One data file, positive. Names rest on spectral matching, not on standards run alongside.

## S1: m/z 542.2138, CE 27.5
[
524.2025 = 13 C27H30N3O8+ (H2O lost)
492.1771 = 63 C26H26N3O7+ (CH6O2 lost)
464.1822 = 39 C25H26N3O6+ (C2H6O3 lost)
446.1722 = 11 C25H24N3O5+ (C2H8O4 lost)
371.1235 = 21 C19H19N2O6+ (C8H13NO3 lost)
359.1239 = 41 C18H19N2O6+ (C9H13NO3 lost)
339.0978 = 28 C18H15N2O5+
327.0974 = 20 C17H15N2O5+
311.1030 = 15 C17H15N2O4+
295.1076 = 18 C17H15N2O3+
293.0919 = 24 C17H13N2O3+
283.1082 = 17 C16H15N2O3+
281.0917 = 19 C16H13N2O3+
267.1121 = 9
265.0973 = 28 C16H13N2O2+
253.0971 = 21 C15H13N2O2+
237.1023 = 19 C15H13N2O+
166.0865 = 100 C9H12NO2+
148.0757 = 9 C9H10NO+
138.0915 = 53 C8H12NO+
136.0759 = 11 C8H10NO+
120.0811 = 29 C8H10N+
110.0969 = 52 C7H12N+
108.0813 = 20 C7H10N+
96.0813 = 26 C6H10N+
95.0735 = 13
94.0657 = 13 C6H8N+
93.0703 = 11 C7H9+
]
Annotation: Likely formula C27H31N3O9 ([M+H]+, ion C27H32N3O9+).

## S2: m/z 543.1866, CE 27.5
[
543.1855 = 30 C28H31O11+ precursor
507.1665 = 7 C28H27O9+ (2 H2O lost)
489.1548 = 16 C28H25O8+ (3 H2O lost)
477.1555 = 7 C27H25O8+ (CH6O3 lost)
453.1547 = 43 C25H25O8+ (C3H6O3 lost)
435.1438 = 8 C25H23O7+ (C3H8O4 lost)
423.1442 = 21 C24H23O7+ (C4H8O4 lost)
411.1440 = 28 C23H23O7+ (C5H8O4 lost)
243.0656 = 10 C14H11O4+
229.0868 = 7 C14H13O3+
192.0782 = 39 C11H12O3+•
191.0704 = 42 C11H11O3+
179.0704 = 100 C10H11O3+
177.0546 = 18 C10H9O3+
167.0705 = 7 C9H11O3+
165.0547 = 9 C9H9O3+
163.0391 = 6 C9H7O3+
151.0755 = 38 C9H11O2+
148.0516 = 7
147.0444 = 6 C9H7O2+
139.0756 = 10 C8H11O2+
136.0519 = 8
133.0286 = 6 C8H5O2+
121.0651 = 8 C8H9O+
107.0496 = 16 C7H7O+
91.0548 = 7 C7H7+
79.0550 = 12 C6H7+
73.0292 = 10 C3H5O2+
]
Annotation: Likely formula C28H30O11 ([M+H]+, ion C28H31O11+).

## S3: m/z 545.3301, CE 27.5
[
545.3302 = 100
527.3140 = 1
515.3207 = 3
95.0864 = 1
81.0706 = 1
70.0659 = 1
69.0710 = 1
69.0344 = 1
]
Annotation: Not annotated.

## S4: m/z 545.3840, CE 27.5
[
545.3845 = 100 C33H53O6+ precursor
527.3739 = 16 C33H51O5+ (H2O lost)
355.1174 = 12
211.1328 = 44 C12H19O3+
203.0705 = 13 C12H11O3+
193.1225 = 45 C12H17O2+
157.1014 = 14 C12H13+
147.1170 = 17 C11H15+
135.1170 = 18 C10H15+
133.1014 = 20 C10H13+
131.0857 = 21 C10H11+
121.1015 = 26 C9H13+
119.0858 = 28 C9H11+
109.1017 = 20 C8H13+
107.0860 = 30 C8H11+
105.0704 = 40 C8H9+
95.0861 = 42 C7H11+
95.0498 = 21 C6H7O+
93.0705 = 63 C7H9+
91.0548 = 55 C7H7+
85.0291 = 21 C4H5O2+
83.0862 = 21 C6H11+
81.0706 = 67 C6H9+
81.0342 = 41 C5H5O+
79.0549 = 61 C6H7+
69.0707 = 17 C5H9+
67.0551 = 62 C5H7+
55.0551 = 30 C4H7+
]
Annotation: Ion formula C33H53O6+; adduct and structure open.

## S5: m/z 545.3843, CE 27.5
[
545.3837 = 100 C33H53O6+ precursor
527.3735 = 65 C33H51O5+ (H2O lost)
453.3369 = 19 C30H45O3+ (C3H8O3 lost)
335.2585 = 20 C21H35O3+
301.2529 = 24 C21H33O+
267.1591 = 27 C15H23O4+
147.1168 = 17 C11H15+
145.1012 = 19 C11H13+
133.1015 = 26 C10H13+
131.0857 = 33 C10H11+
125.0962 = 20 C8H13O+
121.1016 = 21 C9H13+
119.0859 = 37 C9H11+
109.1016 = 32 C8H13+
107.0860 = 32 C8H11+
105.0704 = 42 C8H9+
97.1018 = 28 C7H13+
95.0861 = 46 C7H11+
95.0498 = 25 C6H7O+
93.0705 = 50 C7H9+
91.0549 = 47 C7H7+
83.0862 = 24 C6H11+
81.0706 = 71 C6H9+
81.0342 = 32 C5H5O+
79.0550 = 50 C6H7+
69.0707 = 22 C5H9+
67.0551 = 82 C5H7+
55.0551 = 42 C4H7+
]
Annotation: Ion formula C33H53O6+; adduct and structure open.

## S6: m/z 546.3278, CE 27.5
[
353.2681 = 22
335.2589 = 26 C21H35O3+
261.2217 = 96 C18H29O+
243.2112 = 29 C18H27+
203.0704 = 21 C12H11O3+
173.1336 = 14 C13H17+
163.1481 = 16 C12H19+
161.1330 = 14 C12H17+
159.1174 = 18 C12H15+
149.1328 = 25 C11H17+
145.1013 = 18 C11H13+
135.1170 = 40 C10H15+
133.1015 = 23 C10H13+
131.0858 = 25 C10H11+
123.1174 = 22 C9H15+
121.1015 = 38 C9H13+
119.0858 = 23 C9H11+
109.1016 = 41 C8H13+
107.0860 = 47 C8H11+
105.0704 = 31 C8H9+
95.0861 = 67 C7H11+
93.0705 = 77 C7H9+
91.0549 = 44 C7H7+
81.0706 = 100 C6H9+
79.0550 = 53 C6H7+
69.0708 = 17 C5H9+
67.0551 = 82 C5H7+
55.0551 = 23 C4H7+
]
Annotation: Likely formula C27H44O10 ([M+NH4]+, ion C27H48NO10+). Class: Fatty Acyls.
Candidates for C27H44O10 [M+NH4]+, with the chance of each: CCC=CCC=CCC=CCCCCCCCC(=O)OCC(O)COC1OC(C(=O)O)C(O)C(O)C1O (in silico) 0.13 | something else 0.87

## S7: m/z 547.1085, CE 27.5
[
299.0551 = 100 C16H11O6+
269.0446 = 21 C15H9O5+
241.0496 = 23 C14H9O4+
]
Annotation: Ion formula C25H23O14+; adduct and structure open. Class: Isoflavonoids.

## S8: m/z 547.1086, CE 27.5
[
299.0552 = 100 C16H11O6+
269.0447 = 15 C15H9O5+
241.0497 = 15 C14H9O4+
185.0600 = 6 C12H9O2+
]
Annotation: Likely formula C25H22O14 ([M+H]+, ion C25H23O14+). Class: Isoflavonoids.
Candidates for C25H22O14 [M+H]+, with the chance of each: O=C(O)CC(=O)OCC1OC(Oc2cc(O)c3c(=O)c(-c4ccc5c(c4)OCO5)coc3c2)C(O)C(O)C1O (in silico) 0.07 | O=C(O)CC(=O)OCC1OC(Oc2ccc(-c3coc4cc5c(c(O)c4c3=O)OCO5)cc2)C(O)C(O)C1O 0.06 | something else 0.87

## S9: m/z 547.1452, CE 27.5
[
547.1449 = 19 C26H27O13+ precursor
529.1344 = 41 C26H25O12+ (H2O lost)
511.1238 = 38 C26H23O11+ (2 H2O lost)
493.1133 = 31 C26H21O10+ (3 H2O lost)
481.1132 = 28 C25H21O10+ (CH6O3 lost)
469.1133 = 50 C24H21O10+ (C2H6O3 lost)
457.1131 = 36 C23H21O10+ (C3H6O3 lost)
451.1025 = 43 C24H19O9+ (C2H8O4 lost)
439.1031 = 19 C23H19O9+ (C3H8O4 lost)
433.0924 = 23 C24H17O8+ (C2H10O5 lost)
421.0918 = 21 C23H17O8+ (C3H10O5 lost)
409.0919 = 30 C22H17O8+ (C4H10O5 lost)
403.0811 = 25 C23H15O7+ (C3H12O6 lost)
397.0919 = 63 C21H17O8+ (C5H10O5 lost)
391.0807 = 22
379.0814 = 100 C21H15O7+ (C5H12O6 lost)
361.0703 = 24
351.0865 = 33 C20H15O6+ (C6H12O7 lost)
349.0706 = 47 C20H13O6+ (C6H14O7 lost)
337.0706 = 26 C19H13O6+
333.0758 = 25 C20H13O5+
325.0706 = 73 C18H13O6+
321.0758 = 46 C19H13O5+
308.0680 = 20 C18H12O5+•
307.0602 = 50 C18H11O5+
295.0603 = 87 C17H11O5+
203.0341 = 19 C11H7O4+
121.0287 = 40 C7H5O2+
]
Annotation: Ion formula C26H27O13+; adduct and structure open. Class: Flavonoids.

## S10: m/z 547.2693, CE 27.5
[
515.2438 = 22 C32H35O6+ (CH4O lost)
483.2157 = 8
411.1441 = 19 C23H23O7+ (C10H16 lost)
367.1545 = 12 C22H23O5+ (C11H16O2 lost)
313.1804 = 11 C20H25O3+
281.1537 = 9 C19H21O2+
253.1586 = 10 C18H21O+
243.1016 = 36 C15H15O3+
213.0914 = 9 C14H13O2+
203.0705 = 100 C12H11O3+
192.0784 = 37 C11H12O3+•
191.0706 = 27 C11H11O3+
189.0916 = 8 C12H13O2+
179.0705 = 7 C10H11O3+
177.0547 = 11 C10H9O3+
161.0237 = 8 C9H5O3+
151.0758 = 8 C9H11O2+
135.1170 = 29 C10H15+
121.0649 = 8 C8H9O+
109.1016 = 27 C8H13+
107.0859 = 15 C8H11+
105.0702 = 12 C8H9+
95.0498 = 9 C6H7O+
93.0705 = 27 C7H9+
91.0549 = 13 C7H7+
81.0705 = 8 C6H9+
69.0707 = 7 C5H9+
67.0551 = 17 C5H7+
]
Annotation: Ion formula C33H39O7+; adduct and structure open.

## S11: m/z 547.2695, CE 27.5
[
547.2676 = 4 C33H39O7+ precursor
411.1443 = 10 C23H23O7+ (C10H16 lost)
371.1859 = 6 C22H27O5+ (C11H12O2 lost)
353.1754 = 8 C22H25O4+ (C11H14O3 lost)
339.1584 = 5
327.1957 = 15 C21H27O3+
315.1238 = 4 C18H19O5+
303.1221 = 4
229.1222 = 17 C15H17O2+
215.1068 = 5 C14H15O2+
203.0703 = 100 C12H11O3+
185.0595 = 6 C12H9O2+
175.0752 = 5 C11H11O2+
173.0600 = 5 C11H9O2+
161.0599 = 28 C10H9O2+
161.0237 = 10 C9H5O3+
147.0805 = 7 C10H11O+
145.0647 = 6 C10H9O+
129.0702 = 4 C10H9+
109.1016 = 6 C8H13+
107.0857 = 4 C8H11+
95.0499 = 6 C6H7O+
93.0705 = 6 C7H9+
91.0548 = 5 C7H7+
67.0551 = 4 C5H7+
]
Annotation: Ion formula C33H39O7+; adduct and structure open.

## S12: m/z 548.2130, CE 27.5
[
530.2025 = 9 C27H32NO10+ (H2O lost)
386.1595 = 12 C21H24NO6+ (C6H10O5 lost)
368.1494 = 100 C21H22NO5+ (C6H12O6 lost)
322.1440 = 31 C20H20NO3+
291.1017 = 5 C19H15O3+
277.0862 = 5 C18H13O3+
265.0863 = 8 C17H13O3+
253.0860 = 11 C16H13O3+
91.0548 = 15 C7H7+
85.0291 = 5 C4H5O2+
]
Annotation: Ion formula C27H34NO11+; adduct and structure open.

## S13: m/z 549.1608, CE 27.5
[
409.1286 = 10 C23H21O7+ (C3H8O6 lost)
343.1177 = 7 C19H19O6+
325.1080 = 6 C19H17O5+
313.1068 = 8 C18H17O5+
301.1064 = 5
261.0754 = 4 C14H13O5+
219.0650 = 5 C12H11O4+
195.0654 = 8 C10H11O4+
179.0707 = 5 C10H11O3+
177.0550 = 8 C10H9O3+
161.0598 = 10 C10H9O2+
159.0288 = 4 C6H7O5+
153.0548 = 100 C8H9O3+
138.0313 = 17 C7H6O3+•
137.0598 = 32 C8H9O2+
127.0393 = 10 C6H7O3+
109.0288 = 7 C6H5O2+
97.0291 = 7 C5H5O2+
87.0084 = 8 C3H3O3+
85.0291 = 16 C4H5O2+
81.0342 = 8 C5H5O+
79.0550 = 4 C6H7+
69.0344 = 7 C4H5O+
]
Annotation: Likely formula C26H28O13 ([M+H]+, ion C26H29O13+).

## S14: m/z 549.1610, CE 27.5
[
409.1284 = 10 C23H21O7+ (C3H8O6 lost)
343.1173 = 5 C19H19O6+
325.1075 = 5 C19H17O5+
313.1074 = 7 C18H17O5+
301.1068 = 5 C17H17O5+
261.0755 = 4 C14H13O5+
219.0650 = 4 C12H11O4+
203.0700 = 4 C12H11O3+
195.0656 = 9 C10H11O4+
179.0707 = 6 C10H11O3+
177.0547 = 10 C10H9O3+
161.0599 = 10 C10H9O2+
159.0289 = 4 C6H7O5+
153.0547 = 100 C8H9O3+
138.0313 = 20 C7H6O3+•
137.0599 = 31 C8H9O2+
127.0393 = 10 C6H7O3+
109.0289 = 8 C6H5O2+
97.0291 = 7 C5H5O2+
87.0083 = 9 C3H3O3+
85.0291 = 19 C4H5O2+
81.0707 = 5 C6H9+
81.0342 = 9 C5H5O+
79.0549 = 4 C6H7+
69.0343 = 8 C4H5O+
]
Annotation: Likely formula C26H28O13 ([M+H]+, ion C26H29O13+).

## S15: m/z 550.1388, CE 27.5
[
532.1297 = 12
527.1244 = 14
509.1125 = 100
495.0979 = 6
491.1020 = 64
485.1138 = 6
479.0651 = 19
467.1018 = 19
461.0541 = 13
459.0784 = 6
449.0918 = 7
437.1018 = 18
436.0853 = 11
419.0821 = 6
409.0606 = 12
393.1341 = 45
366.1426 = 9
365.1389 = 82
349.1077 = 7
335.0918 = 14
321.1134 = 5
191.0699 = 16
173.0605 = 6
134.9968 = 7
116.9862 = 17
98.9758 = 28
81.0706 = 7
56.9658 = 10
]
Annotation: Not annotated.

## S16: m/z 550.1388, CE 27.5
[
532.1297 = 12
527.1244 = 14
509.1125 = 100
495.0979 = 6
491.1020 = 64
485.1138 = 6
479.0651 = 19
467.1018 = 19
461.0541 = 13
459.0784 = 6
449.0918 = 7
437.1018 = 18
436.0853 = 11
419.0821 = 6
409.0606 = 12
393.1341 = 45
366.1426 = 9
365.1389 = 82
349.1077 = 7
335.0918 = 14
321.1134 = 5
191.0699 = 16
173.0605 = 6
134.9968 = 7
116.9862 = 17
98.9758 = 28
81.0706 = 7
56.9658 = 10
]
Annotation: Unknown.

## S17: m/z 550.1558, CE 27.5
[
302.1104 = 24
301.1073 = 12
285.0759 = 78 C16H13O5+
274.1162 = 4
175.0392 = 20 C10H7O3+
164.0423 = 5
163.0392 = 15 C9H7O3+
151.0391 = 100 C8H7O3+
147.0442 = 7 C9H7O2+
136.0477 = 7
135.0443 = 18 C8H7O2+
127.0391 = 4 C6H7O3+
123.0444 = 90 C7H7O2+
107.0496 = 11
95.0499 = 4 C6H7O+
]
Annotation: C25H24O13, [M+NH4]+: Maackiain-3-O-glucosyl-6''-O-malonate or an isomer (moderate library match). c12cc3c(cc1OC1c4ccc(OC5OC(COC(=O)CC(=O)O)C(O)C(O)C5O)cc4OCC21)OCO3. Belongs to Isoflavonoids.

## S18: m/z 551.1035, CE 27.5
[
303.0775 = 6
303.0496 = 100 C15H11O7+
302.0739 = 5
301.0707 = 7
229.0495 = 5 C13H9O4+
153.0183 = 5 C7H5O4+
137.0233 = 5 C7H5O3+
127.0392 = 7 C6H7O3+
97.0289 = 8 C5H5O2+
87.0083 = 5 C3H3O3+
85.0290 = 9 C4H5O2+
81.0343 = 5 C5H5O+
69.0343 = 7 C4H5O+
]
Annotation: [M+H]+, C24H22O15, C(OC(=O)CC(=O)O)C1OC(Oc2c(-c3ccc(O)c(O)c3)oc3cc(O)cc(O)c3c2=O)C(O)C(O)C1O, Quercetin 3-O-malonylglucoside [level 2] Stereochemistry is not determined. Class: Phenylpropanoids and polyketides / Flavonoids.

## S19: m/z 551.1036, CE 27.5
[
303.0500 = 100 C15H11O7+
229.0500 = 5 C13H9O4+
159.0291 = 4 C6H7O5+
127.0392 = 10 C6H7O3+
109.0288 = 8 C6H5O2+
97.0290 = 5 C5H5O2+
87.0084 = 6 C3H3O3+
85.0291 = 12 C4H5O2+
81.0342 = 8 C5H5O+
69.0344 = 7 C4H5O+
]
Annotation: [M+H]+, C24H22O15, O=C(O)CC(=O)OCC1OC(Oc2c(-c3ccc(O)c(O)c3)oc3cc(O)cc(O)c3c2=O)C(O)C(O)C1O, Quercetin 3-O-malonylglucoside [level 2] Stereochemistry is not determined. Belongs to Phenylpropanoids and polyketides / Flavonoids.

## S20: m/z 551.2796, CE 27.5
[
551.2796 = 46 C36H39O5+ precursor
533.2692 = 24 C36H37O4+ (H2O lost)
507.2905 = 12 C35H39O3+ (CO2 lost)
505.2744 = 9 C35H37O3+ (CH2O2 lost)
349.2163 = 100 C24H29O2+
332.2137 = 10 C24H28O+•
331.2057 = 12 C24H27O+
321.2212 = 69 C23H29O+
309.1848 = 9 C21H25O2+
307.2054 = 14 C22H27O+
293.2260 = 9 C22H29+
291.1745 = 57 C21H23O+
265.1227 = 10 C18H17O2+
248.1198 = 12 C18H16O+•
243.1016 = 20 C15H15O3+
235.1118 = 11 C17H15O+
233.0961 = 9 C17H13O+
223.1119 = 10 C16H15O+
221.0962 = 13 C16H13O+
209.0963 = 12 C15H13O+
203.0703 = 88 C12H11O3+
195.1171 = 11 C15H15+
193.1014 = 9 C15H13+
181.1013 = 13 C14H13+
169.1013 = 9 C13H13+
105.0703 = 10 C8H9+
81.0706 = 11 C6H9+
69.0707 = 30 C5H9+
]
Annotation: Level 4: C36H39O5+.

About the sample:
Source given for the study: Amorpha fruticosa
Acquired on: Q Exactive
Study: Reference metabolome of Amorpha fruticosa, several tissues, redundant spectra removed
